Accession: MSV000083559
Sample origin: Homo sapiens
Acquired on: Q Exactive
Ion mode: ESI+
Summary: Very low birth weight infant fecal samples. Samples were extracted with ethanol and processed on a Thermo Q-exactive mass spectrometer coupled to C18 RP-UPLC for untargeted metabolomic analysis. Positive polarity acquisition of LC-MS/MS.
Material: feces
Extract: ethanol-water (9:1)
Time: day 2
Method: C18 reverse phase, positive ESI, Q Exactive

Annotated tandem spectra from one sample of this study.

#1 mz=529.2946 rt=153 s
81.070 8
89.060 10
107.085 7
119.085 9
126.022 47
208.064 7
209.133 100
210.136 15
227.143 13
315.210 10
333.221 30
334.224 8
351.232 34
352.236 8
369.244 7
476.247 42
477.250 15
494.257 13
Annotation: Likely formula C26H41NO7S ([M+NH4]+, ion C26H45N2O7S+). Class: Steroids and steroid derivatives. Estimated probability 0.95.
Peak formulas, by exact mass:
  81.070 C6H9+
  107.085 C8H11+
  119.085 C9H11+
  126.022 C2H8NO3S+
  208.064 C7H14NO4S+
  227.143 C16H19O+
  476.247 C26H38NO5S+ loss of 2 H2O + NH3
  494.257 C26H40NO6S+ loss of H2O + NH3

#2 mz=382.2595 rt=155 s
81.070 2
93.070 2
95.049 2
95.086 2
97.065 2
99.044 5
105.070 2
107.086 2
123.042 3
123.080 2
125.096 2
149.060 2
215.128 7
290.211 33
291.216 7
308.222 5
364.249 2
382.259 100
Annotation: Ion formula probably C21H36NO5+. Estimated probability 0.73.
Peak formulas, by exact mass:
  81.070 C6H9+
  93.070 C7H9+
  95.049 C6H7O+
  95.086 C7H11+
  97.065 C6H9O+
  99.044 C5H7O2+
  105.070 C8H9+
  107.086 C8H11+
  123.080 C8H11O+
  125.096 C8H13O+
  149.060 C9H9O2+
  215.128 C11H19O4+
  290.211 C18H28NO2+ loss of C3H8O3
  308.222 C18H30NO3+ loss of C3H6O2
  364.249 C21H34NO4+ loss of H2O
  382.259 C21H36NO5+ precursor

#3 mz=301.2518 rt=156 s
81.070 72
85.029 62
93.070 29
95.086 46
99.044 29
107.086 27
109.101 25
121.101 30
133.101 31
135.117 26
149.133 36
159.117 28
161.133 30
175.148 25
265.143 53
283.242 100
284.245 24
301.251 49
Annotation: Composition C21H33O+; not identified further. Class: Steroids and steroid derivatives. Estimated probability 0.99.
Peak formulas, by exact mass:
  81.070 C6H9+
  93.070 C7H9+
  95.086 C7H11+
  107.086 C8H11+
  109.101 C8H13+
  121.101 C9H13+
  133.101 C10H13+
  135.117 C10H15+
  149.133 C11H17+
  159.117 C12H15+
  161.133 C12H17+
  175.148 C13H19+
  283.242 C21H31+ loss of H2O
  301.251 C21H33O+ precursor

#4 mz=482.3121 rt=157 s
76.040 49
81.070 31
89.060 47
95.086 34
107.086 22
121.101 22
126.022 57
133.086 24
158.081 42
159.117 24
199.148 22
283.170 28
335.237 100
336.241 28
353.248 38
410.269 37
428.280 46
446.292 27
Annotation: Likely formula C26H43NO7 ([M+H]+, ion C26H44NO7+). Class: Steroids and steroid derivatives. Estimated probability 0.93.
Peak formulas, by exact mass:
  76.040 C2H6NO2+
  81.070 C6H9+
  95.086 C7H11+
  107.086 C8H11+
  121.101 C9H13+
  158.081 C7H12NO3+
  159.117 C12H15+
  199.148 C15H19+
  335.237 C24H31O+
  353.248 C24H33O2+
  410.269 C26H36NO3+ loss of H8O4
  428.280 C26H38NO4+ loss of 3 H2O
  446.292 C26H40NO5+ loss of 2 H2O

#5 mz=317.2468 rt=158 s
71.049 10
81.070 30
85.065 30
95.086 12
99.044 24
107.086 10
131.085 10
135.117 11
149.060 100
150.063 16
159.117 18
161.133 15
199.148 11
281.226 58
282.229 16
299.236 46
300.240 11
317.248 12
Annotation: Composition C21H33O2+; not identified further. Estimated probability 1.00.
Peak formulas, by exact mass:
  71.049 C4H7O+
  81.070 C6H9+
  85.065 C5H9O+
  95.086 C7H11+
  99.044 C5H7O2+
  107.086 C8H11+
  131.085 C10H11+
  135.117 C10H15+
  149.060 C9H9O2+
  159.117 C12H15+
  161.133 C12H17+
  199.148 C15H19+
  281.226 C21H29+ loss of 2 H2O
  299.236 C21H31O+ loss of H2O
  317.248 C21H33O2+ precursor
